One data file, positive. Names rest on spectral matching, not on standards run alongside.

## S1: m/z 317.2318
55.055	20	C4H7+
57.070	6	C4H9+
67.054	7	C5H7+
69.070	19	C5H9+
71.049	7	C4H7O+
71.086	7	C5H11+
81.070	15	C6H9+
83.049	9	C5H7O+
83.085	22	C6H11+
93.070	6	C7H9+
95.085	20	C7H11+
97.101	35	C7H13+
101.060	100	C5H9O2+
107.085	8	C8H11+
109.101	11	C8H13+
111.044	37	C6H7O2+
111.117	9	C8H15+
121.101	6	C9H13+
123.116	7	C9H15+
129.055	45	C6H9O3+
147.065	40	C6H11O4+
183.174	17	C12H23O+
271.205	16
275.075	17
281.211	25	C17H29O3+ (loss of 2 H2O)
283.190	6	C16H27O4+ (loss of CH6O)
299.163	7
299.227	8
ID: C17H33O5+; most likely C17H32O5 as [M+H]+. No structure assigned. Estimated probability 0.97. Eluted at 332 s.

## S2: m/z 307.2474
57.070	27	C4H9+
69.070	4	C5H9+
71.086	41	C5H11+
73.065	3
89.060	100	C4H9O2+
107.070	8	C4H11O3+
130.086	4
133.086	34	C6H13O3+
151.096	5	C6H15O4+
177.112	7	C8H17O4+
195.123	25	C8H19O5+
307.248	9	precursor
ID: Composition C16H35O5+; not identified further. Estimated probability 1.00. Eluted at 339 s.

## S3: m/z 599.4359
57.034	7	C3H5O+
59.049	100	C3H7O+
89.060	9
115.075	5	C6H11O2+
117.091	38	C6H13O2+
123.080	3
125.096	3
133.086	6
175.133	11	C9H19O3+
227.127	5
411.164	3
ID: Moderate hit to PPG (10), CC(O)COC(C)COC(C)COC(C)COC(C)COC(C)COC(C)COC(C)COC(C)COC(C)CO; C30H62O11 as [M+H]+. The formula is firmer than the structure. Eluted at 331 s.

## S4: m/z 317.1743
95.085	3	C7H11+
139.075	2
167.070	62	C9H11O3+
168.073	4
179.070	3	C10H11O3+
194.094	2
227.200	2
271.205	2
317.174	100	precursor
ID: Composition C19H25O4+; not identified further. Estimated probability 0.94. Eluted at 337 s.

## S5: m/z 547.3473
55.055	17	C4H7+
67.054	10	C5H7+
69.034	4	C4H5O+
69.070	5	C5H9+
79.054	12	C6H7+
81.070	9	C6H9+
83.085	19	C6H11+
89.060	7	C4H9O2+
97.101	66	C7H13+
107.085	22	C8H11+
125.096	100	C8H13O+
135.080	5	C9H11O+
143.107	23	C8H15O2+
153.091	11	C9H13O2+
171.101	12	C9H15O3+
189.112	86	C9H17O4+
199.133	10	C11H19O3+
217.143	20	C11H21O4+
227.128	24	C12H19O4+
245.138	24	C12H21O5+
267.196	6	C16H27O3+
285.206	4	C16H29O4+
359.242	30	C19H35O6+
369.227	31	C20H33O6+
387.237	70	C20H35O7+
388.241	8
511.327	15	C28H47O8+ (loss of 2 H2O)
529.337	21	C28H49O9+ (loss of H2O)
ID: C28H51O10+; most likely C28H50O10 as [M+H]+. No structure assigned. Estimated probability 0.85. Eluted at 334 s.

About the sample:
Source given for the study: built environment
Acquired on: Q Exactive
Surface location: floor_by_exit
Method: C18 positive ESI Q Exactive Plus
Material: linoleum surface swab
Setting: research building
Extract: 50% ethanol
Title: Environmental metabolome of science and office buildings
